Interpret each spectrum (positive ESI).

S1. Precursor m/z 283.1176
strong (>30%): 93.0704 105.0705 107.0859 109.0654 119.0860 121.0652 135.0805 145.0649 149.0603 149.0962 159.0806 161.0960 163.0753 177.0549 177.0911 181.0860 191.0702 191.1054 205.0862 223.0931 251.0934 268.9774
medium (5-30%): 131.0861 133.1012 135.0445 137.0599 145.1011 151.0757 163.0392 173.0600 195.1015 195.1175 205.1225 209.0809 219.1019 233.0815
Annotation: The ion is C14H19O6+. Confidence 1.00. Observed at 4.7 min.
Assigned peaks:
m/z 233.0815 C13H13O4+ (CH6O2 lost)
m/z 219.1019 C13H15O3+ (CH2O2 + H2O lost)
m/z 209.0809 C11H13O4+ (C3H6O2 lost)
m/z 205.1225 C13H17O2+ (CH2O4 lost)
m/z 205.0862 C12H13O3+ (C2H6O3 lost)
m/z 195.1015 C11H15O3+ (C3H4O3 lost)
m/z 191.0702 C11H11O3+ (C3H8O3 lost)
m/z 181.0860 C10H13O3+ (C4H6O3 lost)
m/z 177.0911 C11H13O2+ (C3H6O4 lost)
m/z 177.0549 C10H9O3+ (C4H10O3 lost)
m/z 173.0600 C11H9O2+ (C3H10O4 lost)
m/z 163.0753 C10H11O2+ (C4H8O4 lost)
m/z 163.0392 C9H7O3+ (C5H12O3 lost)
m/z 161.0960 C11H13O+ (C3H6O5 lost)
m/z 159.0806 C11H11O+ (C3H8O5 lost)
m/z 151.0757 C9H11O2+ (C5H8O4 lost)
m/z 149.0962 C10H13O+ (C4H6O5 lost)
m/z 149.0603 C9H9O2+ (C5H10O4 lost)
m/z 145.1011 C11H13+ (C3H6O6 lost)
m/z 145.0649 C10H9O+ (C4H10O5 lost)
m/z 137.0599 C8H9O2+ (C6H10O4 lost)
m/z 135.0805 C9H11O+ (C5H8O5 lost)
m/z 135.0445 C8H7O2+ (C6H12O4 lost)
m/z 133.1012 C10H13+ (C4H6O6 lost)
m/z 131.0861 C10H11+ (C4H8O6 lost)
m/z 121.0652 C8H9O+ (C6H10O5 lost)
m/z 119.0860 C9H11+ (C5H8O6 lost)
m/z 109.0654 C7H9O+ (C7H10O5 lost)
m/z 107.0859 C8H11+ (C6H8O6 lost)
m/z 105.0705 C8H9+ (C6H10O6 lost)
m/z 93.0704 C7H9+ (C7H10O6 lost)

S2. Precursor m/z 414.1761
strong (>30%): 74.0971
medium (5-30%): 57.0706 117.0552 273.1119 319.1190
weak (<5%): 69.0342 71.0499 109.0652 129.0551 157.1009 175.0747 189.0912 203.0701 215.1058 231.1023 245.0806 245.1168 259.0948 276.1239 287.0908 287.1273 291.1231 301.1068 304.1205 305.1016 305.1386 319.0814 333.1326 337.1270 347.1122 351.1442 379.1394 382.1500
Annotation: The ion is C19H28NO9+. Confidence 0.93. Observed at 4.7 min.
Assigned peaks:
m/z 351.1442 C18H23O7+ (CH5NO2 lost)
m/z 319.1190 C17H19O6+ (C2H9NO3 lost)
m/z 305.1016 C16H17O6+ (C3H11NO3 lost)
m/z 291.1231 C16H19O5+ (C3H9NO4 lost)
m/z 273.1119 C16H17O4+ (C3H11NO5 lost)
m/z 231.1023 C14H15O3+ (C5H13NO6 lost)
m/z 189.0912 C12H13O2+
m/z 157.1009 C12H13+
m/z 117.0552 C5H9O3+
m/z 109.0652 C7H9O+
m/z 71.0499 C4H7O+
m/z 57.0706 C4H9+

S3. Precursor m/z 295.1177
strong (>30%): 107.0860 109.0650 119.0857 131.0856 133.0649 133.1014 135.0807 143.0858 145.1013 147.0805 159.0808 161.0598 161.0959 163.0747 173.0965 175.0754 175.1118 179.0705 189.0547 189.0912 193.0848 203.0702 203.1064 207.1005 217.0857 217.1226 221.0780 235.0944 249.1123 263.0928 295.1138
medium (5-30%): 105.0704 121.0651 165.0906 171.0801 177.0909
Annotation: Unknown. Observed at 4.7 min.

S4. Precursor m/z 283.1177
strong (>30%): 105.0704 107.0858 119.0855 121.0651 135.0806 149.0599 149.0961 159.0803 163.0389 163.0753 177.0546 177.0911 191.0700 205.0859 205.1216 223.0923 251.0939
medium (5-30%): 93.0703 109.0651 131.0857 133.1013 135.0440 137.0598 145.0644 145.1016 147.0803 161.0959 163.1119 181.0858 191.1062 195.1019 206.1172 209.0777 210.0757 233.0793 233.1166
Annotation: The ion is C14H19O6+. Confidence 1.00. Observed at 4.8 min.
Assigned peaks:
m/z 205.0859 C12H13O3+ (C2H6O3 lost)
m/z 195.1019 C11H15O3+ (C3H4O3 lost)
m/z 191.1062 C12H15O2+ (C2H4O4 lost)
m/z 191.0700 C11H11O3+ (C3H8O3 lost)
m/z 181.0858 C10H13O3+ (C4H6O3 lost)
m/z 177.0911 C11H13O2+ (C3H6O4 lost)
m/z 177.0546 C10H9O3+ (C4H10O3 lost)
m/z 163.1119 C11H15O+ (C3H4O5 lost)
m/z 163.0753 C10H11O2+ (C4H8O4 lost)
m/z 163.0389 C9H7O3+ (C5H12O3 lost)
m/z 161.0959 C11H13O+ (C3H6O5 lost)
m/z 159.0803 C11H11O+ (C3H8O5 lost)
m/z 149.0961 C10H13O+ (C4H6O5 lost)
m/z 149.0599 C9H9O2+ (C5H10O4 lost)
m/z 147.0803 C10H11O+ (C4H8O5 lost)
m/z 145.1016 C11H13+ (C3H6O6 lost)
m/z 145.0644 C10H9O+ (C4H10O5 lost)
m/z 137.0598 C8H9O2+ (C6H10O4 lost)
m/z 135.0806 C9H11O+ (C5H8O5 lost)
m/z 135.0440 C8H7O2+ (C6H12O4 lost)
m/z 133.1013 C10H13+ (C4H6O6 lost)
m/z 131.0857 C10H11+ (C4H8O6 lost)
m/z 121.0651 C8H9O+ (C6H10O5 lost)
m/z 119.0855 C9H11+ (C5H8O6 lost)
m/z 109.0651 C7H9O+ (C7H10O5 lost)
m/z 107.0858 C8H11+ (C6H8O6 lost)
m/z 105.0704 C8H9+ (C6H10O6 lost)
m/z 93.0703 C7H9+ (C7H10O6 lost)

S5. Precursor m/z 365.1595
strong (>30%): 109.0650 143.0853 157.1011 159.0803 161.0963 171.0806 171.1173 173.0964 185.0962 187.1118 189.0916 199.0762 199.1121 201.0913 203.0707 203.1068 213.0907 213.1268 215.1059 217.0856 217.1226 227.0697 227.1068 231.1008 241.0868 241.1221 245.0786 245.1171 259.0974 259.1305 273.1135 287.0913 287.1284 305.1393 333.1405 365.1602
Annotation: Ion C19H25O7+, likely [M+H]+ of C19H24O7; structure open. Confidence 0.93. Observed at 5.1 min.
Assigned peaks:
m/z 365.1602 precursor
m/z 305.1393 C17H21O5+ (C2H4O2 lost)
m/z 287.1284 C17H19O4+ (C2H6O3 lost)
m/z 287.0913 C16H15O5+ (C3H10O2 lost)
m/z 273.1135 C16H17O4+ (C3H8O3 lost)
m/z 259.0974 C15H15O4+ (C4H10O3 lost)
m/z 245.1171 C15H17O3+ (C4H8O4 lost)
m/z 241.1221 C16H17O2+ (C3H8O5 lost)
m/z 227.1068 C15H15O2+ (C4H10O5 lost)
m/z 217.1226 C14H17O2+ (C5H8O5 lost)
m/z 217.0856 C13H13O3+ (C6H12O4 lost)
m/z 213.1268 C15H17O+ (C4H8O6 lost)
m/z 213.0907 C14H13O2+ (C5H12O5 lost)
m/z 203.1068 C13H15O2+ (C6H10O5 lost)
m/z 203.0707 C12H11O3+ (C7H14O4 lost)
m/z 201.0913 C13H13O2+ (C6H12O5 lost)
m/z 199.1121 C14H15O+ (C5H10O6 lost)
m/z 199.0762 C13H11O2+ (C6H14O5 lost)
m/z 189.0916 C12H13O2+ (C7H12O5 lost)
m/z 187.1118 C13H15O+ (C6H10O6 lost)
m/z 185.0962 C13H13O+ (C6H12O6 lost)
m/z 173.0964 C12H13O+ (C7H12O6 lost)
m/z 171.1173 C13H15+ (C6H10O7 lost)
m/z 171.0806 C12H11O+ (C7H14O6 lost)
m/z 161.0963 C11H13O+
m/z 159.0803 C11H11O+
m/z 157.1011 C12H13+
m/z 143.0853 C11H11+
m/z 109.0650 C7H9O+

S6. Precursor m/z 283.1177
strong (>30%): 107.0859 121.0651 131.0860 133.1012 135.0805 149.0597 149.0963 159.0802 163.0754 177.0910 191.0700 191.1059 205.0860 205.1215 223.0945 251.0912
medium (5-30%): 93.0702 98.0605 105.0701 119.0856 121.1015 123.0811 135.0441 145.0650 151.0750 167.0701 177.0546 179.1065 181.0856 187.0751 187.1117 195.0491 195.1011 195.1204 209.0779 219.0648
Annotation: The ion is C14H19O6+. Confidence 1.00. Observed at 5.1 min.
Assigned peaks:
m/z 251.0912 C13H15O5+ (CH4O lost)
m/z 219.0648 C12H11O4+ (C2H8O2 lost)
m/z 205.0860 C12H13O3+ (C2H6O3 lost)
m/z 195.1011 C11H15O3+ (C3H4O3 lost)
m/z 191.0700 C11H11O3+ (C3H8O3 lost)
m/z 187.1117 C13H15O+ (CH4O5 lost)
m/z 187.0751 C12H11O2+ (C2H8O4 lost)
m/z 181.0856 C10H13O3+ (C4H6O3 lost)
m/z 179.1065 C11H15O2+ (C3H4O4 lost)
m/z 177.0910 C11H13O2+ (C3H6O4 lost)
m/z 177.0546 C10H9O3+ (C4H10O3 lost)
m/z 167.0701 C9H11O3+ (C5H8O3 lost)
m/z 163.0754 C10H11O2+ (C4H8O4 lost)
m/z 159.0802 C11H11O+ (C3H8O5 lost)
m/z 151.0750 C9H11O2+ (C5H8O4 lost)
m/z 149.0963 C10H13O+ (C4H6O5 lost)
m/z 149.0597 C9H9O2+ (C5H10O4 lost)
m/z 145.0650 C10H9O+ (C4H10O5 lost)
m/z 135.0805 C9H11O+ (C5H8O5 lost)
m/z 135.0441 C8H7O2+ (C6H12O4 lost)
m/z 133.1012 C10H13+ (C4H6O6 lost)
m/z 131.0860 C10H11+ (C4H8O6 lost)
m/z 123.0811 C8H11O+ (C6H8O5 lost)
m/z 121.1015 C9H13+ (C5H6O6 lost)
m/z 121.0651 C8H9O+ (C6H10O5 lost)
m/z 119.0856 C9H11+ (C5H8O6 lost)
m/z 107.0859 C8H11+ (C6H8O6 lost)
m/z 105.0701 C8H9+ (C6H10O6 lost)
m/z 93.0702 C7H9+ (C7H10O6 lost)

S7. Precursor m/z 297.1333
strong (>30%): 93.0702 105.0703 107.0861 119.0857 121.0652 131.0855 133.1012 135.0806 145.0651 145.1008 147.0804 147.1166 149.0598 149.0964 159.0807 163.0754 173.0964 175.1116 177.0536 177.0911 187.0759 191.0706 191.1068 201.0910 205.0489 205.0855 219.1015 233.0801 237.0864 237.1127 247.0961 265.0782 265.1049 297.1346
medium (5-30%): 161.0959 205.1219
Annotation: Ion C15H21O6+, likely [M+H]+ of C15H20O6; structure open. Confidence 0.94. Observed at 5.1 min.
Assigned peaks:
m/z 297.1346 precursor
m/z 247.0961 C14H15O4+ (CH6O2 lost)
m/z 237.1127 C13H17O4+ (C2H4O2 lost)
m/z 219.1015 C13H15O3+ (C2H6O3 lost)
m/z 205.1219 C13H17O2+ (C2H4O4 lost)
m/z 205.0855 C12H13O3+ (C3H8O3 lost)
m/z 201.0910 C13H13O2+ (C2H8O4 lost)
m/z 191.1068 C12H15O2+ (C3H6O4 lost)
m/z 191.0706 C11H11O3+ (C4H10O3 lost)
m/z 187.0759 C12H11O2+ (C3H10O4 lost)
m/z 177.0911 C11H13O2+ (C4H8O4 lost)
m/z 175.1116 C12H15O+ (C3H6O5 lost)
m/z 173.0964 C12H13O+ (C3H8O5 lost)
m/z 163.0754 C10H11O2+ (C5H10O4 lost)
m/z 161.0959 C11H13O+ (C4H8O5 lost)
m/z 159.0807 C11H11O+ (C4H10O5 lost)
m/z 149.0964 C10H13O+ (C5H8O5 lost)
m/z 149.0598 C9H9O2+ (C6H12O4 lost)
m/z 147.1166 C11H15+ (C4H6O6 lost)
m/z 147.0804 C10H11O+ (C5H10O5 lost)
m/z 145.1008 C11H13+ (C4H8O6 lost)
m/z 145.0651 C10H9O+ (C5H12O5 lost)
m/z 135.0806 C9H11O+ (C6H10O5 lost)
m/z 133.1012 C10H13+ (C5H8O6 lost)
m/z 131.0855 C10H11+ (C5H10O6 lost)
m/z 121.0652 C8H9O+ (C7H12O5 lost)
m/z 119.0857 C9H11+ (C6H10O6 lost)
m/z 107.0861 C8H11+ (C7H10O6 lost)
m/z 105.0703 C8H9+ (C7H12O6 lost)
m/z 93.0702 C7H9+

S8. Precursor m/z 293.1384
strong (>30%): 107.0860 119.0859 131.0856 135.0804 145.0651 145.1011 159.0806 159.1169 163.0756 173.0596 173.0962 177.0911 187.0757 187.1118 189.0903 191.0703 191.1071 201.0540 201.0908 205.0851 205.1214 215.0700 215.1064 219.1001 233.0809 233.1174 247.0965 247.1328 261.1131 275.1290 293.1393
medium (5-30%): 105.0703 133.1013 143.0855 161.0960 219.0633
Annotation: The ion is C16H21O5+. Confidence 1.00. Observed at 5.1 min.
Assigned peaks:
m/z 293.1393 precursor
m/z 275.1290 C16H19O4+ (H2O lost)
m/z 261.1131 C15H17O4+ (CH4O lost)
m/z 247.1328 C15H19O3+ (CH2O2 lost)
m/z 247.0965 C14H15O4+ (C2H6O lost)
m/z 233.1174 C14H17O3+ (C2H4O2 lost)
m/z 233.0809 C13H13O4+ (C3H8O lost)
m/z 215.1064 C14H15O2+ (C2H6O3 lost)
m/z 215.0700 C13H11O3+ (C3H10O2 lost)
m/z 201.0908 C13H13O2+ (C3H8O3 lost)
m/z 191.1071 C12H15O2+ (C4H6O3 lost)
m/z 191.0703 C11H11O3+ (C5H10O2 lost)
m/z 187.1118 C13H15O+ (C3H6O4 lost)
m/z 187.0757 C12H11O2+ (C4H10O3 lost)
m/z 177.0911 C11H13O2+ (C5H8O3 lost)
m/z 173.0962 C12H13O+ (C4H8O4 lost)
m/z 173.0596 C11H9O2+ (C5H12O3 lost)
m/z 163.0756 C10H11O2+ (C6H10O3 lost)
m/z 161.0960 C11H13O+ (C5H8O4 lost)
m/z 159.1169 C12H15+ (C4H6O5 lost)
m/z 159.0806 C11H11O+ (C5H10O4 lost)
m/z 145.1011 C11H13+ (C5H8O5 lost)
m/z 145.0651 C10H9O+ (C6H12O4 lost)
m/z 143.0855 C11H11+ (C5H10O5 lost)
m/z 135.0804 C9H11O+ (C7H10O4 lost)
m/z 133.1013 C10H13+ (C6H8O5 lost)
m/z 131.0856 C10H11+ (C6H10O5 lost)
m/z 119.0859 C9H11+ (C7H10O5 lost)
m/z 107.0860 C8H11+ (C8H10O5 lost)
m/z 105.0703 C8H9+ (C8H12O5 lost)

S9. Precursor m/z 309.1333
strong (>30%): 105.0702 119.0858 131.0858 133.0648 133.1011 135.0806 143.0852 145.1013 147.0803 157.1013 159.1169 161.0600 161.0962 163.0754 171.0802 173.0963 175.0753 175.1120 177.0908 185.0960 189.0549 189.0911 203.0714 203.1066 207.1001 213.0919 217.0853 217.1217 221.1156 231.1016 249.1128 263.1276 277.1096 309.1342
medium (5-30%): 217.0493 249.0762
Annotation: Ion C16H21O6+, likely [M+H]+ of C16H20O6; structure open. Confidence 0.85. Observed at 5.2 min.
Assigned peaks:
m/z 309.1342 precursor
m/z 263.1276 C15H19O4+ (CH2O2 lost)
m/z 249.1128 C14H17O4+ (C2H4O2 lost)
m/z 249.0762 C13H13O5+ (C3H8O lost)
m/z 231.1016 C14H15O3+ (C2H6O3 lost)
m/z 217.1217 C14H17O2+ (C2H4O4 lost)
m/z 217.0853 C13H13O3+ (C3H8O3 lost)
m/z 213.0919 C14H13O2+ (C2H8O4 lost)
m/z 203.1066 C13H15O2+ (C3H6O4 lost)
m/z 203.0714 C12H11O3+ (C4H10O3 lost)
m/z 189.0911 C12H13O2+ (C4H8O4 lost)
m/z 189.0549 C11H9O3+ (C5H12O3 lost)
m/z 185.0960 C13H13O+ (C3H8O5 lost)
m/z 177.0908 C11H13O2+ (C5H8O4 lost)
m/z 175.1120 C12H15O+ (C4H6O5 lost)
m/z 175.0753 C11H11O2+ (C5H10O4 lost)
m/z 173.0963 C12H13O+ (C4H8O5 lost)
m/z 171.0802 C12H11O+ (C4H10O5 lost)
m/z 163.0754 C10H11O2+ (C6H10O4 lost)
m/z 161.0962 C11H13O+ (C5H8O5 lost)
m/z 161.0600 C10H9O2+ (C6H12O4 lost)
m/z 159.1169 C12H15+ (C4H6O6 lost)
m/z 157.1013 C12H13+ (C4H8O6 lost)
m/z 147.0803 C10H11O+ (C6H10O5 lost)
m/z 145.1013 C11H13+ (C5H8O6 lost)
m/z 143.0852 C11H11+ (C5H10O6 lost)
m/z 135.0806 C9H11O+ (C7H10O5 lost)
m/z 133.1011 C10H13+ (C6H8O6 lost)
m/z 133.0648 C9H9O+ (C7H12O5 lost)
m/z 131.0858 C10H11+ (C6H10O6 lost)
m/z 119.0858 C9H11+ (C7H10O6 lost)
m/z 105.0702 C8H9+

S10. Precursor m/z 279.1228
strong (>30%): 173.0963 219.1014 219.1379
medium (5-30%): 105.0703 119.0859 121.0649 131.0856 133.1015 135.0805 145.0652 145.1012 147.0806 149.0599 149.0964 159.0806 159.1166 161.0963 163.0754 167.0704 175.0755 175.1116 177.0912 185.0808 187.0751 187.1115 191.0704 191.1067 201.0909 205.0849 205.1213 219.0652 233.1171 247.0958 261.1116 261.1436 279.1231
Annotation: The ion is C15H19O5+. Confidence 1.00. Observed at 5.2 min.
Assigned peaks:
m/z 279.1231 precursor
m/z 261.1116 C15H17O4+ (H2O lost)
m/z 233.1171 C14H17O3+ (CH2O2 lost)
m/z 219.1014 C13H15O3+ (C2H4O2 lost)
m/z 219.0652 C12H11O4+ (C3H8O lost)
m/z 201.0909 C13H13O2+ (C2H6O3 lost)
m/z 191.1067 C12H15O2+ (C3H4O3 lost)
m/z 191.0704 C11H11O3+ (C4H8O2 lost)
m/z 187.1115 C13H15O+ (C2H4O4 lost)
m/z 187.0751 C12H11O2+ (C3H8O3 lost)
m/z 185.0808 C9H13O4+ (C6H6O lost)
m/z 177.0912 C11H13O2+ (C4H6O3 lost)
m/z 175.1116 C12H15O+ (C3H4O4 lost)
m/z 175.0755 C11H11O2+ (C4H8O3 lost)
m/z 173.0963 C12H13O+ (C3H6O4 lost)
m/z 167.0704 C9H11O3+ (C6H8O2 lost)
m/z 163.0754 C10H11O2+ (C5H8O3 lost)
m/z 161.0963 C11H13O+ (C4H6O4 lost)
m/z 159.1166 C12H15+ (C3H4O5 lost)
m/z 159.0806 C11H11O+ (C4H8O4 lost)
m/z 149.0964 C10H13O+ (C5H6O4 lost)
m/z 149.0599 C9H9O2+ (C6H10O3 lost)
m/z 147.0806 C10H11O+ (C5H8O4 lost)
m/z 145.1012 C11H13+ (C4H6O5 lost)
m/z 145.0652 C10H9O+ (C5H10O4 lost)
m/z 135.0805 C9H11O+ (C6H8O4 lost)
m/z 133.1015 C10H13+ (C5H6O5 lost)
m/z 131.0856 C10H11+ (C5H8O5 lost)
m/z 121.0649 C8H9O+ (C7H10O4 lost)
m/z 119.0859 C9H11+ (C6H8O5 lost)
m/z 105.0703 C8H9+ (C7H10O5 lost)

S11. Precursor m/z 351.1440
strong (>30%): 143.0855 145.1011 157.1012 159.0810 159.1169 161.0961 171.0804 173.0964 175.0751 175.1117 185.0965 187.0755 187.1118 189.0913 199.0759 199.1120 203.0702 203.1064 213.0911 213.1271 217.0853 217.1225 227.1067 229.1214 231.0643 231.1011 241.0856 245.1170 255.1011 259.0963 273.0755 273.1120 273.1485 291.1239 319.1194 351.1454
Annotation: Ion C18H23O7+, likely [M+H]+ of C18H22O7; structure open. Confidence 0.94. Observed at 5.2 min.
Assigned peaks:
m/z 351.1454 precursor
m/z 291.1239 C16H19O5+ (C2H4O2 lost)
m/z 273.1485 C17H21O3+ (CH2O4 lost)
m/z 273.1120 C16H17O4+ (C2H6O3 lost)
m/z 273.0755 C15H13O5+ (C3H10O2 lost)
m/z 259.0963 C15H15O4+ (C3H8O3 lost)
m/z 255.1011 C16H15O3+ (C2H8O4 lost)
m/z 245.1170 C15H17O3+ (C3H6O4 lost)
m/z 241.0856 C15H13O3+ (C3H10O4 lost)
m/z 231.1011 C14H15O3+ (C4H8O4 lost)
m/z 227.1067 C15H15O2+ (C3H8O5 lost)
m/z 217.1225 C14H17O2+ (C4H6O5 lost)
m/z 217.0853 C13H13O3+ (C5H10O4 lost)
m/z 213.1271 C15H17O+ (C3H6O6 lost)
m/z 213.0911 C14H13O2+ (C4H10O5 lost)
m/z 203.1064 C13H15O2+ (C5H8O5 lost)
m/z 203.0702 C12H11O3+ (C6H12O4 lost)
m/z 199.1120 C14H15O+ (C4H8O6 lost)
m/z 199.0759 C13H11O2+ (C5H12O5 lost)
m/z 189.0913 C12H13O2+ (C6H10O5 lost)
m/z 187.1118 C13H15O+ (C5H8O6 lost)
m/z 187.0755 C12H11O2+ (C6H12O5 lost)
m/z 185.0965 C13H13O+ (C5H10O6 lost)
m/z 175.1117 C12H15O+ (C6H8O6 lost)
m/z 175.0751 C11H11O2+ (C7H12O5 lost)
m/z 173.0964 C12H13O+ (C6H10O6 lost)
m/z 171.0804 C12H11O+ (C6H12O6 lost)
m/z 161.0961 C11H13O+ (C7H10O6 lost)
m/z 159.1169 C12H15+ (C6H8O7 lost)
m/z 159.0810 C11H11O+ (C7H12O6 lost)
m/z 157.1012 C12H13+ (C6H10O7 lost)
m/z 145.1011 C11H13+
m/z 143.0855 C11H11+

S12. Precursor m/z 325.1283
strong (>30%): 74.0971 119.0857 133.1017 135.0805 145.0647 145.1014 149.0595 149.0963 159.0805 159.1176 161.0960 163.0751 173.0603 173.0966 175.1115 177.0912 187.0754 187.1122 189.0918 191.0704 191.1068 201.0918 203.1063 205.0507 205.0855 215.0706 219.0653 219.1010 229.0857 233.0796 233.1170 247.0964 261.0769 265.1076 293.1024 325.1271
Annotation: The ion is C16H21O7+. This ion alone may not settle the call. Confidence 0.93. Observed at 5.2 min.
Assigned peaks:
m/z 325.1271 precursor
m/z 293.1024 C15H17O6+ (CH4O lost)
m/z 265.1076 C14H17O5+ (C2H4O2 lost)
m/z 261.0769 C14H13O5+ (C2H8O2 lost)
m/z 247.0964 C14H15O4+ (C2H6O3 lost)
m/z 233.1170 C14H17O3+ (C2H4O4 lost)
m/z 229.0857 C14H13O3+ (C2H8O4 lost)
m/z 219.1010 C13H15O3+ (C3H6O4 lost)
m/z 219.0653 C12H11O4+ (C4H10O3 lost)
m/z 215.0706 C13H11O3+ (C3H10O4 lost)
m/z 205.0855 C12H13O3+ (C4H8O4 lost)
m/z 205.0507 C11H9O4+ (C5H12O3 lost)
m/z 203.1063 C13H15O2+ (C3H6O5 lost)
m/z 201.0918 C13H13O2+ (C3H8O5 lost)
m/z 191.1068 C12H15O2+ (C4H6O5 lost)
m/z 191.0704 C11H11O3+ (C5H10O4 lost)
m/z 189.0918 C12H13O2+ (C4H8O5 lost)
m/z 187.1122 C13H15O+ (C3H6O6 lost)
m/z 187.0754 C12H11O2+ (C4H10O5 lost)
m/z 177.0912 C11H13O2+ (C5H8O5 lost)
m/z 175.1115 C12H15O+ (C4H6O6 lost)
m/z 173.0966 C12H13O+ (C4H8O6 lost)
m/z 173.0603 C11H9O2+ (C5H12O5 lost)
m/z 163.0751 C10H11O2+ (C6H10O5 lost)
m/z 161.0960 C11H13O+ (C5H8O6 lost)
m/z 159.1176 C12H15+ (C4H6O7 lost)
m/z 159.0805 C11H11O+ (C5H10O6 lost)
m/z 149.0963 C10H13O+ (C6H8O6 lost)
m/z 149.0595 C9H9O2+ (C7H12O5 lost)
m/z 145.1014 C11H13+ (C5H8O7 lost)
m/z 145.0647 C10H9O+ (C6H12O6 lost)
m/z 135.0805 C9H11O+ (C7H10O6 lost)
m/z 133.1017 C10H13+ (C6H8O7 lost)
m/z 119.0857 C9H11+

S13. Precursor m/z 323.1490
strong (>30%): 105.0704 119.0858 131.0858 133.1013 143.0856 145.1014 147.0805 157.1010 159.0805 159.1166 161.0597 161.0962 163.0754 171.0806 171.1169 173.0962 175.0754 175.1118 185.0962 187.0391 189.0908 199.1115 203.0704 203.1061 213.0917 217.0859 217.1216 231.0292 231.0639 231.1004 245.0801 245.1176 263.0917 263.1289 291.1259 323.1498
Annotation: Ion C17H23O6+, likely [M+H]+ of C17H22O6; structure open. Confidence 0.90. Observed at 5.2 min.
Assigned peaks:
m/z 323.1498 precursor
m/z 263.1289 C15H19O4+ (C2H4O2 lost)
m/z 263.0917 C14H15O5+ (C3H8O lost)
m/z 245.1176 C15H17O3+ (C2H6O3 lost)
m/z 217.0859 C13H13O3+ (C4H10O3 lost)
m/z 213.0917 C14H13O2+ (C3H10O4 lost)
m/z 203.1061 C13H15O2+ (C4H8O4 lost)
m/z 203.0704 C12H11O3+ (C5H12O3 lost)
m/z 199.1115 C14H15O+ (C3H8O5 lost)
m/z 189.0908 C12H13O2+ (C5H10O4 lost)
m/z 185.0962 C13H13O+ (C4H10O5 lost)
m/z 175.1118 C12H15O+ (C5H8O5 lost)
m/z 175.0754 C11H11O2+ (C6H12O4 lost)
m/z 173.0962 C12H13O+ (C5H10O5 lost)
m/z 171.1169 C13H15+ (C4H8O6 lost)
m/z 171.0806 C12H11O+ (C5H12O5 lost)
m/z 163.0754 C10H11O2+ (C7H12O4 lost)
m/z 161.0962 C11H13O+ (C6H10O5 lost)
m/z 161.0597 C10H9O2+ (C7H14O4 lost)
m/z 159.1166 C12H15+ (C5H8O6 lost)
m/z 159.0805 C11H11O+ (C6H12O5 lost)
m/z 157.1010 C12H13+ (C5H10O6 lost)
m/z 147.0805 C10H11O+ (C7H12O5 lost)
m/z 145.1014 C11H13+ (C6H10O6 lost)
m/z 143.0856 C11H11+ (C6H12O6 lost)
m/z 133.1013 C10H13+ (C7H10O6 lost)
m/z 131.0858 C10H11+ (C7H12O6 lost)
m/z 119.0858 C9H11+
m/z 105.0704 C8H9+

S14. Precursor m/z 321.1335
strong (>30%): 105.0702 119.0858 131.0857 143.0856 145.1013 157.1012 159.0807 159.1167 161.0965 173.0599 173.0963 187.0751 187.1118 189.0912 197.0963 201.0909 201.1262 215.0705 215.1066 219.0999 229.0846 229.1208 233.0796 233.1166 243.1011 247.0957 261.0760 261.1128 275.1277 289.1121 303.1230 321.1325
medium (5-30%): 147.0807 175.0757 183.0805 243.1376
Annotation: The ion is C17H21O6+. Confidence 1.00. Observed at 5.2 min.
Assigned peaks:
m/z 321.1325 precursor
m/z 303.1230 C17H19O5+ (H2O lost)
m/z 275.1277 C16H19O4+ (CH2O2 lost)
m/z 261.1128 C15H17O4+ (C2H4O2 lost)
m/z 261.0760 C14H13O5+ (C3H8O lost)
m/z 243.1376 C16H19O2+ (CH2O4 lost)
m/z 243.1011 C15H15O3+ (C2H6O3 lost)
m/z 215.1066 C14H15O2+ (C3H6O4 lost)
m/z 215.0705 C13H11O3+ (C4H10O3 lost)
m/z 201.0909 C13H13O2+ (C4H8O4 lost)
m/z 197.0963 C14H13O+ (C3H8O5 lost)
m/z 189.0912 C12H13O2+ (C5H8O4 lost)
m/z 187.1118 C13H15O+ (C4H6O5 lost)
m/z 187.0751 C12H11O2+ (C5H10O4 lost)
m/z 183.0805 C13H11O+ (C4H10O5 lost)
m/z 175.0757 C11H11O2+ (C6H10O4 lost)
m/z 173.0963 C12H13O+ (C5H8O5 lost)
m/z 173.0599 C11H9O2+ (C6H12O4 lost)
m/z 161.0965 C11H13O+ (C6H8O5 lost)
m/z 159.1167 C12H15+ (C5H6O6 lost)
m/z 159.0807 C11H11O+ (C6H10O5 lost)
m/z 157.1012 C12H13+ (C5H8O6 lost)
m/z 147.0807 C10H11O+ (C7H10O5 lost)
m/z 145.1013 C11H13+ (C6H8O6 lost)
m/z 143.0856 C11H11+ (C6H10O6 lost)
m/z 131.0857 C10H11+ (C7H10O6 lost)
m/z 119.0858 C9H11+
m/z 105.0702 C8H9+

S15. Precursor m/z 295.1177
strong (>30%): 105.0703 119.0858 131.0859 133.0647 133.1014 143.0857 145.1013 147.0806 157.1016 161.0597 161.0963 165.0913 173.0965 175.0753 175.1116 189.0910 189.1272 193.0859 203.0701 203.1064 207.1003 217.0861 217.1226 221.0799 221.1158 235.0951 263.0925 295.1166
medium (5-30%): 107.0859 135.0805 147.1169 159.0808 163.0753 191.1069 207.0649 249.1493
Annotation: Ion C15H19O6+, likely [M+H]+ of C15H18O6; structure open. Confidence 0.83. Observed at 5.3 min.
Assigned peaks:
m/z 295.1166 precursor
m/z 263.0925 C14H15O5+ (CH4O lost)
m/z 217.1226 C14H17O2+ (CH2O4 lost)
m/z 217.0861 C13H13O3+ (C2H6O3 lost)
m/z 207.0649 C11H11O4+ (C4H8O2 lost)
m/z 203.1064 C13H15O2+ (C2H4O4 lost)
m/z 203.0701 C12H11O3+ (C3H8O3 lost)
m/z 193.0859 C11H13O3+ (C4H6O3 lost)
m/z 191.1069 C12H15O2+ (C3H4O4 lost)
m/z 189.1272 C13H17O+ (C2H2O5 lost)
m/z 189.0910 C12H13O2+ (C3H6O4 lost)
m/z 175.1116 C12H15O+ (C3H4O5 lost)
m/z 175.0753 C11H11O2+ (C4H8O4 lost)
m/z 173.0965 C12H13O+ (C3H6O5 lost)
m/z 165.0913 C10H13O2+ (C5H6O4 lost)
m/z 163.0753 C10H11O2+ (C5H8O4 lost)
m/z 161.0963 C11H13O+ (C4H6O5 lost)
m/z 161.0597 C10H9O2+ (C5H10O4 lost)
m/z 159.0808 C11H11O+ (C4H8O5 lost)
m/z 157.1016 C12H13+ (C3H6O6 lost)
m/z 147.1169 C11H15+ (C4H4O6 lost)
m/z 147.0806 C10H11O+ (C5H8O5 lost)
m/z 145.1013 C11H13+ (C4H6O6 lost)
m/z 143.0857 C11H11+ (C4H8O6 lost)
m/z 135.0805 C9H11O+ (C6H8O5 lost)
m/z 133.1014 C10H13+ (C5H6O6 lost)
m/z 133.0647 C9H9O+ (C6H10O5 lost)
m/z 131.0859 C10H11+ (C5H8O6 lost)
m/z 119.0858 C9H11+ (C6H8O6 lost)
m/z 107.0859 C8H11+ (C7H8O6 lost)
m/z 105.0703 C8H9+ (C7H10O6 lost)

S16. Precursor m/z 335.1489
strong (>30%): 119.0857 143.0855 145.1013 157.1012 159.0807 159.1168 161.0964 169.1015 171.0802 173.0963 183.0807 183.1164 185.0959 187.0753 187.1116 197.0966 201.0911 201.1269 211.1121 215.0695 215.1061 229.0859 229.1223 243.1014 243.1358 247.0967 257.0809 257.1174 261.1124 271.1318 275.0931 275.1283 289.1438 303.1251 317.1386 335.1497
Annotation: The ion is C18H23O6+. Confidence 1.00. Observed at 5.3 min.
Assigned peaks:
m/z 335.1497 precursor
m/z 317.1386 C18H21O5+ (H2O lost)
m/z 289.1438 C17H21O4+ (CH2O2 lost)
m/z 275.1283 C16H19O4+ (C2H4O2 lost)
m/z 261.1124 C15H17O4+ (C3H6O2 lost)
m/z 257.1174 C16H17O3+ (C2H6O3 lost)
m/z 257.0809 C15H13O4+ (C3H10O2 lost)
m/z 247.0967 C14H15O4+ (C4H8O2 lost)
m/z 243.1014 C15H15O3+ (C3H8O3 lost)
m/z 229.1223 C15H17O2+ (C3H6O4 lost)
m/z 229.0859 C14H13O3+ (C4H10O3 lost)
m/z 215.1061 C14H15O2+ (C4H8O4 lost)
m/z 211.1121 C15H15O+ (C3H8O5 lost)
m/z 201.1269 C14H17O+ (C4H6O5 lost)
m/z 201.0911 C13H13O2+ (C5H10O4 lost)
m/z 197.0966 C14H13O+ (C4H10O5 lost)
m/z 187.1116 C13H15O+ (C5H8O5 lost)
m/z 187.0753 C12H11O2+ (C6H12O4 lost)
m/z 185.0959 C13H13O+ (C5H10O5 lost)
m/z 183.1164 C14H15+ (C4H8O6 lost)
m/z 183.0807 C13H11O+ (C5H12O5 lost)
m/z 173.0963 C12H13O+ (C6H10O5 lost)
m/z 171.0802 C12H11O+ (C6H12O5 lost)
m/z 169.1015 C13H13+ (C5H10O6 lost)
m/z 161.0964 C11H13O+ (C7H10O5 lost)
m/z 159.1168 C12H15+ (C6H8O6 lost)
m/z 159.0807 C11H11O+ (C7H12O5 lost)
m/z 157.1012 C12H13+ (C6H10O6 lost)
m/z 145.1013 C11H13+ (C7H10O6 lost)
m/z 143.0855 C11H11+ (C7H12O6 lost)
m/z 119.0857 C9H11+

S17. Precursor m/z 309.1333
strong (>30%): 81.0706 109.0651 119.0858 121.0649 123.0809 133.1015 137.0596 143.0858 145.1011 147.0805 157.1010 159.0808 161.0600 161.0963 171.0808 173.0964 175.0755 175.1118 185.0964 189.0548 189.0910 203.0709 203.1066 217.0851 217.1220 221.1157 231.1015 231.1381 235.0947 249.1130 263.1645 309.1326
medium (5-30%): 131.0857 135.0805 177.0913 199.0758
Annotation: The ion is C16H21O6+. Confidence 1.00. Observed at 5.3 min.
Assigned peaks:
m/z 309.1326 precursor
m/z 249.1130 C14H17O4+ (C2H4O2 lost)
m/z 231.1381 C15H19O2+ (CH2O4 lost)
m/z 231.1015 C14H15O3+ (C2H6O3 lost)
m/z 217.1220 C14H17O2+ (C2H4O4 lost)
m/z 203.1066 C13H15O2+ (C3H6O4 lost)
m/z 203.0709 C12H11O3+ (C4H10O3 lost)
m/z 199.0758 C13H11O2+ (C3H10O4 lost)
m/z 189.0910 C12H13O2+ (C4H8O4 lost)
m/z 189.0548 C11H9O3+ (C5H12O3 lost)
m/z 185.0964 C13H13O+ (C3H8O5 lost)
m/z 177.0913 C11H13O2+ (C5H8O4 lost)
m/z 175.1118 C12H15O+ (C4H6O5 lost)
m/z 175.0755 C11H11O2+ (C5H10O4 lost)
m/z 173.0964 C12H13O+ (C4H8O5 lost)
m/z 171.0808 C12H11O+ (C4H10O5 lost)
m/z 161.0963 C11H13O+ (C5H8O5 lost)
m/z 161.0600 C10H9O2+ (C6H12O4 lost)
m/z 159.0808 C11H11O+ (C5H10O5 lost)
m/z 157.1010 C12H13+ (C4H8O6 lost)
m/z 147.0805 C10H11O+ (C6H10O5 lost)
m/z 145.1011 C11H13+ (C5H8O6 lost)
m/z 143.0858 C11H11+ (C5H10O6 lost)
m/z 137.0596 C8H9O2+ (C8H12O4 lost)
m/z 135.0805 C9H11O+ (C7H10O5 lost)
m/z 133.1015 C10H13+ (C6H8O6 lost)
m/z 131.0857 C10H11+ (C6H10O6 lost)
m/z 123.0809 C8H11O+ (C8H10O5 lost)
m/z 121.0649 C8H9O+ (C8H12O5 lost)
m/z 119.0858 C9H11+ (C7H10O6 lost)
m/z 109.0651 C7H9O+
m/z 81.0706 C6H9+

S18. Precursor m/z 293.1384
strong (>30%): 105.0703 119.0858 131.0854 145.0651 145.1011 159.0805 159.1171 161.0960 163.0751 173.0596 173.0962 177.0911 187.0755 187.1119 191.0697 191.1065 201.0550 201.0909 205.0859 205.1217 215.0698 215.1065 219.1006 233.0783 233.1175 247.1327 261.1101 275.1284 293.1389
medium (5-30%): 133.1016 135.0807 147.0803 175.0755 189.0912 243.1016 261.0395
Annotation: The ion is C16H21O5+. Confidence 1.00. Observed at 5.4 min.
Assigned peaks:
m/z 293.1389 precursor
m/z 275.1284 C16H19O4+ (H2O lost)
m/z 247.1327 C15H19O3+ (CH2O2 lost)
m/z 243.1016 C15H15O3+ (CH6O2 lost)
m/z 233.1175 C14H17O3+ (C2H4O2 lost)
m/z 215.1065 C14H15O2+ (C2H6O3 lost)
m/z 215.0698 C13H11O3+ (C3H10O2 lost)
m/z 205.1217 C13H17O2+ (C3H4O3 lost)
m/z 205.0859 C12H13O3+ (C4H8O2 lost)
m/z 201.0909 C13H13O2+ (C3H8O3 lost)
m/z 191.1065 C12H15O2+ (C4H6O3 lost)
m/z 191.0697 C11H11O3+ (C5H10O2 lost)
m/z 189.0912 C12H13O2+ (C4H8O3 lost)
m/z 187.1119 C13H15O+ (C3H6O4 lost)
m/z 187.0755 C12H11O2+ (C4H10O3 lost)
m/z 177.0911 C11H13O2+ (C5H8O3 lost)
m/z 175.0755 C11H11O2+ (C5H10O3 lost)
m/z 173.0962 C12H13O+ (C4H8O4 lost)
m/z 173.0596 C11H9O2+ (C5H12O3 lost)
m/z 163.0751 C10H11O2+ (C6H10O3 lost)
m/z 161.0960 C11H13O+ (C5H8O4 lost)
m/z 159.1171 C12H15+ (C4H6O5 lost)
m/z 159.0805 C11H11O+ (C5H10O4 lost)
m/z 147.0803 C10H11O+ (C6H10O4 lost)
m/z 145.1011 C11H13+ (C5H8O5 lost)
m/z 145.0651 C10H9O+ (C6H12O4 lost)
m/z 135.0807 C9H11O+ (C7H10O4 lost)
m/z 133.1016 C10H13+ (C6H8O5 lost)
m/z 131.0854 C10H11+ (C6H10O5 lost)
m/z 119.0858 C9H11+ (C7H10O5 lost)
m/z 105.0703 C8H9+ (C8H12O5 lost)

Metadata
Source given for the study: environmental samples
Instrument: Q Exactive HF
Preparation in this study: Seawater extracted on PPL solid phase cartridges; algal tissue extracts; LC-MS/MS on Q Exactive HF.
Sample: setting: kelp forest site 1; water position: Mid_water; extract: PPL solid phase extraction; material: seawater dissolved organic matter
Project: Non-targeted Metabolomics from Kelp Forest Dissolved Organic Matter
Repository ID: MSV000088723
